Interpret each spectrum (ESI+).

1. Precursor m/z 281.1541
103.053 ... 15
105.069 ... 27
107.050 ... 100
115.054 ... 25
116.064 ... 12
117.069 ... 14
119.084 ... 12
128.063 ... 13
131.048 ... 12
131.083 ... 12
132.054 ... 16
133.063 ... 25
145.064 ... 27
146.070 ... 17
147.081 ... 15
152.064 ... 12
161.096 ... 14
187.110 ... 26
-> Ion formula C19H21O2+; adduct and structure open. RT 3.4 min.
Fragment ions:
  m/z 161.096 C11H13O+
  m/z 147.081 C10H11O+
  m/z 145.064 C10H9O+
  m/z 128.063 C10H8+•
  m/z 117.069 C9H9+
  m/z 115.054 C9H7+
  m/z 107.050 C7H7O+
  m/z 105.069 C8H9+

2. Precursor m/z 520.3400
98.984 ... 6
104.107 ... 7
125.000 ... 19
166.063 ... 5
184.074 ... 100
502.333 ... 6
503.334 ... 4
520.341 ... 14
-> LPC 18:2, C26H50NO7P, [M+H]+; lysophosphatidylcholine by its class-specific fragments. RT 5.4 min.
Fragment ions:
  m/z 520.341 C26H51NO7P+ (precursor)
  m/z 184.074 C5H15NO4P+
  m/z 166.063 C5H13NO3P+
  m/z 125.000 C2H6O4P+
  m/z 104.107 C5H14NO+
  m/z 98.984 H4O4P+

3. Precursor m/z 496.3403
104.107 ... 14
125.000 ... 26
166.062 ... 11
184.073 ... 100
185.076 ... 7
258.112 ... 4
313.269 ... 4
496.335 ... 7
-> lysophosphatidylcholine; LPC 16:0; C24H50NO7P; [M+H]+. RT 5.6 min.
Fragment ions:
  m/z 496.335 C24H51NO7P+ (precursor)
  m/z 184.073 C5H15NO4P+
  m/z 166.062 C5H13NO3P+
  m/z 125.000 C2H6O4P+
  m/z 104.107 C5H14NO+

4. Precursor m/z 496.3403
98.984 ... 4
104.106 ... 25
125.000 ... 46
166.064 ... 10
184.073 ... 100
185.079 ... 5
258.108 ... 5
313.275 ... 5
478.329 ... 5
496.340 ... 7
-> Lipid: LPC 16:0 (C24H50NO7P, [M+H]+). RT 5.6 min.
Fragment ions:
  m/z 496.340 C24H51NO7P+ (precursor)
  m/z 478.329 C24H49NO6P+ (loss of H2O)
  m/z 313.275 C19H37O3+
  m/z 184.073 C5H15NO4P+
  m/z 166.064 C5H13NO3P+
  m/z 125.000 C2H6O4P+
  m/z 104.106 C5H14NO+
  m/z 98.984 H4O4P+

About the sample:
Organism listed for the study: Homo sapiens
MS platform: maXis
Study design: Swab samples were collected from a laptop surface and analysed by LC-MS/MS to profile surface chemistry.
Preparation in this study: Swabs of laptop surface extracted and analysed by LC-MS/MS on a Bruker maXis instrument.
Sample metadata: setting: laptop surface; material: laptop surface swab
Study: laptop v3
